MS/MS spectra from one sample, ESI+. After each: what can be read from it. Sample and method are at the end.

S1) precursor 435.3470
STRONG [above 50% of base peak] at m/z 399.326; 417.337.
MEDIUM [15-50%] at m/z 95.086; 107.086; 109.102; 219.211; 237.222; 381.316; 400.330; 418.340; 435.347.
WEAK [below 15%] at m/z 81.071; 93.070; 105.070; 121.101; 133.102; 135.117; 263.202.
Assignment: Ion formula C27H47O4+; adduct and structure open. Confidence 1.00. RT 9.4 min.

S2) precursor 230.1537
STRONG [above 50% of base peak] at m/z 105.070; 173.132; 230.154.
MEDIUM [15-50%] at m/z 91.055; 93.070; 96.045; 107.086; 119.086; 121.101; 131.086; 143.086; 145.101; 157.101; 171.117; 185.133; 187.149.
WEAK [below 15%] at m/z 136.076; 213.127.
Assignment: Ion formula C15H20NO+; adduct and structure open. Confidence 0.95. RT 8.6 min.

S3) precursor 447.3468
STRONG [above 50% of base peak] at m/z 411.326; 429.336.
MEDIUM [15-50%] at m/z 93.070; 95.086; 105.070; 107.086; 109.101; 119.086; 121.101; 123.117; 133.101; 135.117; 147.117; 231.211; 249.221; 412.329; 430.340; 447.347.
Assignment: Ion formula C28H47O4+; adduct and structure open. Likely class: Steroids and steroid derivatives. Confidence 1.00. RT 9.1 min.

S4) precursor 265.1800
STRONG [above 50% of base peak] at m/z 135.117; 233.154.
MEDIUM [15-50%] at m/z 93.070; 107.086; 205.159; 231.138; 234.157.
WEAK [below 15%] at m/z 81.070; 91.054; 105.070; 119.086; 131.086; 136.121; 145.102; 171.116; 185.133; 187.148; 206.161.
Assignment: Fragments: 233.154 C15H21O2+, 205.159 C14H21O+, 93.070 C7H9+. Likely formula C16H24O3 ([M+H]+, ion C16H25O3+). Confidence 0.99. RT 9.5 min.
Structure candidates for C16H24O3 [M+H]+, most likely first: COC(=O)CCCC(=O)C12CC3CC(CC(C3)C1)C2 (in silico) (8%); methyl 3-(1-adamantyl)-2,2-dimethyl-3-oxopropanoate, COC(=O)C(C)(C)C(=O)C12CC3CC(CC(C3)C1)C2 (4%); none of these (88%)

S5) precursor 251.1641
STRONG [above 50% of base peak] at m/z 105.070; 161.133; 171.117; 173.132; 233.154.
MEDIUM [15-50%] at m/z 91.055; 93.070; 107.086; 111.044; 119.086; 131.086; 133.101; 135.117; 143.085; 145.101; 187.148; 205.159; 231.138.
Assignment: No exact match. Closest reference: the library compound, CC1CCC2(C)C(CO)=CCCC2C1(C)CCC(=CC(=O)O)CO ([M+H-H2O]+ 319.2268), shifted by -68.0626 (-C5H8). Ion formula C15H23O3+. The formula is firmer than the structure. RT 8.6 min.

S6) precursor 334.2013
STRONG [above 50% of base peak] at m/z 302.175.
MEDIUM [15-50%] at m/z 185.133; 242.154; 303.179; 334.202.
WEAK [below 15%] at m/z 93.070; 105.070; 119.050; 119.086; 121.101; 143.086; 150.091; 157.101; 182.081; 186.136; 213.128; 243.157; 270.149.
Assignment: Likely formula C19H27NO4 ([M+H]+, ion C19H28NO4+). Confidence 0.96. RT 9.8 min.

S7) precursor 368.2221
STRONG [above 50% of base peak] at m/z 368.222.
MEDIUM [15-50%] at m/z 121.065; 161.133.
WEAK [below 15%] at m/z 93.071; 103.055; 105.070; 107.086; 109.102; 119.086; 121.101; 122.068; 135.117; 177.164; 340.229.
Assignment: Ion formula C23H30NO3+; adduct and structure open. Confidence 1.00. RT 10.0 min.

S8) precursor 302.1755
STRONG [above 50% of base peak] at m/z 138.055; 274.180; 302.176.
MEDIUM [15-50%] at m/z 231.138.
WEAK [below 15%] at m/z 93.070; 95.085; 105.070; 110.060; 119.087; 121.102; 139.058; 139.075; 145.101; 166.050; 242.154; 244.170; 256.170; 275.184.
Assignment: Ion formula C18H24NO3+; adduct and structure open. Confidence 0.98. RT 9.3 min.

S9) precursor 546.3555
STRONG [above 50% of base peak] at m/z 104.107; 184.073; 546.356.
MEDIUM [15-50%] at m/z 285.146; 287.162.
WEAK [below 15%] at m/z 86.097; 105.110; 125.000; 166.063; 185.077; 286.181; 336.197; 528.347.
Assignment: Peaks explained: 287.162 C11H28O6P+, 285.146 C11H26O6P+, 184.073 C5H15NO4P+, 125.000 C2H6O4P+, 104.107 C5H14NO+, 86.097 C5H12N+. lysophosphatidylcholine; LPC 20:3; C28H52NO7P; [M+H]+. RT 10.0 min.

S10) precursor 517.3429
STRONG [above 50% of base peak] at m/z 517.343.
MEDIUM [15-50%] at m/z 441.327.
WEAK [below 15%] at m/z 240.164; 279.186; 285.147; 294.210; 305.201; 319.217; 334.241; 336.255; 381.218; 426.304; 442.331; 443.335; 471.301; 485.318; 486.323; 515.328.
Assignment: Unknown. RT 10.7 min.

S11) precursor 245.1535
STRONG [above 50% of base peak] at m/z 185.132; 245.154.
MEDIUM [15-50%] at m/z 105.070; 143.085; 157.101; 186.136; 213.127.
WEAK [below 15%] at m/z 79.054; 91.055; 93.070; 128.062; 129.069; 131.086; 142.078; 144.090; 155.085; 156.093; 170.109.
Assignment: Peaks explained: 213.127 C15H17O+, 185.132 C14H17+, 143.085 C11H11+, 105.070 C8H9+. Ion formula C16H21O2+; adduct and structure open. Confidence 1.00. RT 9.7 min.

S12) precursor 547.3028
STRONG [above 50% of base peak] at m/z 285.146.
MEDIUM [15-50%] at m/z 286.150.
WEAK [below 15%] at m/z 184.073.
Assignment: Ion formula C32H44NaO6+; adduct and structure open. Confidence 0.96. RT 9.7 min.

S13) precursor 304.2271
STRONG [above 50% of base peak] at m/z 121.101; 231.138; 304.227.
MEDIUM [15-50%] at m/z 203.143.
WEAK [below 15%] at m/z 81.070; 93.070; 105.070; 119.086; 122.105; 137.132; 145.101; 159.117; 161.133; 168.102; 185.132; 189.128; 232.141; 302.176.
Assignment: Ion formula C19H30NO2+; adduct and structure open. Confidence 0.99. RT 9.8 min.

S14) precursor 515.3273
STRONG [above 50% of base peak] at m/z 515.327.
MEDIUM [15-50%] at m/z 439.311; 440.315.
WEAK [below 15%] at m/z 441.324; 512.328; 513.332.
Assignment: No confident match or formula. RT 10.4 min.

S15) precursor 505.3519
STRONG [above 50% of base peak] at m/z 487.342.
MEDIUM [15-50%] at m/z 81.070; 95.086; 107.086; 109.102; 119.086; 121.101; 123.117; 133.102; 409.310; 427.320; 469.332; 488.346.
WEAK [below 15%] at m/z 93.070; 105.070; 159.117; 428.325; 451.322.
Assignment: Fragments: 487.342 C30H47O5+, 427.320 C28H43O3+, 123.117 C9H15+. Ion formula C30H49O6+; adduct and structure open. Confidence 1.00. RT 8.8 min.

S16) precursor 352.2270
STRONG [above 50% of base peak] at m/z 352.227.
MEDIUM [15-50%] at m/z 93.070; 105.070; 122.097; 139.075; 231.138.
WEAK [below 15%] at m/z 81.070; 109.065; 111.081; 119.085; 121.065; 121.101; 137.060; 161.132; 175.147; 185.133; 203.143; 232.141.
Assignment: Likely formula C23H29NO2 ([M+H]+, ion C23H30NO2+). Confidence 0.92. RT 10.2 min.

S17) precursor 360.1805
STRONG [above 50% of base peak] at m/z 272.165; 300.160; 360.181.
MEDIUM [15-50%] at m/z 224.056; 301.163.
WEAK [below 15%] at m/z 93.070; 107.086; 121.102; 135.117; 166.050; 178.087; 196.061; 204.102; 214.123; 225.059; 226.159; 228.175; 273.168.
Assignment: Likely formula C20H25NO5 ([M+H]+, ion C20H26NO5+). Confidence 0.84. RT 9.4 min.

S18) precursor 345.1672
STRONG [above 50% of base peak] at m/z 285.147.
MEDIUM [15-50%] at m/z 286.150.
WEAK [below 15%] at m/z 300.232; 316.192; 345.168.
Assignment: Likely formula C18H26O5 ([M+Na]+, ion C18H26NaO5+). Confidence 0.99. RT 10.1 min.

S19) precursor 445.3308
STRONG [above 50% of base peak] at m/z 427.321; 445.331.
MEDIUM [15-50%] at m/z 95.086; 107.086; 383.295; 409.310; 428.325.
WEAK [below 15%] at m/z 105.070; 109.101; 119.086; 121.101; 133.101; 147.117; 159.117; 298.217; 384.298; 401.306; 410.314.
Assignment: Ion formula C28H45O4+; adduct and structure open. Likely class: Steroids and steroid derivatives. Confidence 0.99. RT 10.5 min.

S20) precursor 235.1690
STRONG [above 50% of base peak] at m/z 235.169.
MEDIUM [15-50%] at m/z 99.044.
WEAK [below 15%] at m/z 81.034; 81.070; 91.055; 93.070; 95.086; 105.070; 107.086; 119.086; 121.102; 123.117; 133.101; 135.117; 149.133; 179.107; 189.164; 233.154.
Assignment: Peaks explained: 107.086 C8H11+, 99.044 C5H7O2+. Likely formula C15H22O2 ([M+H]+, ion C15H23O2+). Confidence 0.94. RT 9.9 min.

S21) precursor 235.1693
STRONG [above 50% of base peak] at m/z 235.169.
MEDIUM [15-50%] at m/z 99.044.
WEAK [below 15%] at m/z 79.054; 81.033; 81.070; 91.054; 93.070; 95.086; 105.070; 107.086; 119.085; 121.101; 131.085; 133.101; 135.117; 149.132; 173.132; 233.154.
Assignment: Main product ions: 173.132 C13H17+, 107.086 C8H11+, 105.070 C8H9+, 99.044 C5H7O2+. Likely formula C15H22O2 ([M+H]+, ion C15H23O2+). Confidence 0.95. RT 10.5 min.

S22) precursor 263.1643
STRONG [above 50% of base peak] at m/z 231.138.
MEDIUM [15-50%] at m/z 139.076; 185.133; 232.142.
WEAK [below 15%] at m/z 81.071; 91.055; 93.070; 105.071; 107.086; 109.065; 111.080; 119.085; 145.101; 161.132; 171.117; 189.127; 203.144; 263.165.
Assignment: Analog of parthenolide (C=C1C(=O)OC2C1CCC(C)=CCCC1(C)OC21); mass difference +14.0157, +CH2. That gives C16H22O3 ([M+H]+). The link is tentative. RT 9.3 min.

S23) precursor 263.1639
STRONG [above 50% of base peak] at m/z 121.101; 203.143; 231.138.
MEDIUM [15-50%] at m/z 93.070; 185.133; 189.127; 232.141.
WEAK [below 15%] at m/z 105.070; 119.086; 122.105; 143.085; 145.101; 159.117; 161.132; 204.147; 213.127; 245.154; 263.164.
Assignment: Ion formula C16H23O3+; adduct and structure open. Confidence 1.00. RT 9.7 min.

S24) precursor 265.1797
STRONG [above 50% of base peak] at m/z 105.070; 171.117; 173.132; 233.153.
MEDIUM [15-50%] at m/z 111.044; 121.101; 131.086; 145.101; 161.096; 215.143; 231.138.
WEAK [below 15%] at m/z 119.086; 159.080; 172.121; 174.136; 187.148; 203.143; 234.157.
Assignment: Ion formula C16H25O3+; adduct and structure open. Confidence 1.00. RT 10.0 min.

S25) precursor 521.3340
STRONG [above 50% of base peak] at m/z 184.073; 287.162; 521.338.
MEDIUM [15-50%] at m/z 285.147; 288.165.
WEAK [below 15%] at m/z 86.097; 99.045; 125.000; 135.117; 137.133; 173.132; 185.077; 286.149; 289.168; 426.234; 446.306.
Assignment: Not annotated. RT 10.0 min.

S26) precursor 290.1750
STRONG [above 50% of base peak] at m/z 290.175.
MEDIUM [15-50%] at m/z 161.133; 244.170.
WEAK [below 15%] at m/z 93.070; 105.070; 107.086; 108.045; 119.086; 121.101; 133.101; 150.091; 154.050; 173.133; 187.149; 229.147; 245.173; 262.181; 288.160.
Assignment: Assigned ions: 262.181 C16H24NO2+, 244.170 C16H22NO+, 161.133 C12H17+, 108.045 C6H6NO+. Ion formula C17H24NO3+; adduct and structure open. Confidence 1.00. RT 8.6 min.

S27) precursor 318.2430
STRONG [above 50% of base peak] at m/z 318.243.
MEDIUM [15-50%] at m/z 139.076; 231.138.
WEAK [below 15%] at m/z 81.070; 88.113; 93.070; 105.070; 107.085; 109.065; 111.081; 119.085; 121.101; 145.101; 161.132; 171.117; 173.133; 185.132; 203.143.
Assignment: Fragment formulas: 231.138 C15H19O2+, 139.076 C8H11O2+, 93.070 C7H9+. Likely formula C20H31NO2 ([M+H]+, ion C20H32NO2+). Confidence 0.92. RT 10.1 min.

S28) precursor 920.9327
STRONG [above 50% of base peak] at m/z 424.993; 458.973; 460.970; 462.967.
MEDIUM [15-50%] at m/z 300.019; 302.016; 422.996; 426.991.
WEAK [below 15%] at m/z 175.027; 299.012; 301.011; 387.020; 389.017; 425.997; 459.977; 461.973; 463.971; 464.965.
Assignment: Unknown. RT 9.8 min.

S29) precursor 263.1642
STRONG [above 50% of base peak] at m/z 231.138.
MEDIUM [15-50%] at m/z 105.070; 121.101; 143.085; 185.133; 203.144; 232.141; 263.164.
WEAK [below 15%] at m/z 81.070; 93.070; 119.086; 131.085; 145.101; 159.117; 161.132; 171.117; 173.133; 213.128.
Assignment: Assigned ions: 231.138 C15H19O2+, 203.144 C14H19O+, 185.133 C14H17+, 143.085 C11H11+, 105.070 C8H9+, 93.070 C7H9+. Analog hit: parthenolide | C=C1C(=O)OC2C1CCC(C)=CCCC1(C)OC21 | [M+H]+ | delta +14.0157 | +CH2. Likely C16H22O3, observed as [M+H]+. Treat the relationship as a lead only. RT 10.4 min.

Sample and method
Organism: Dysidea (sponge)
Sample: method: C18 reversed phase, positive ESI, Bruker ImpactII Qq-TOF; setting: Solomon Islands; material: frozen sponge tissue; extract: dichloromethane-methanol (1:1)
Project: Mass spec data for marine sponges of disparate phylogeny
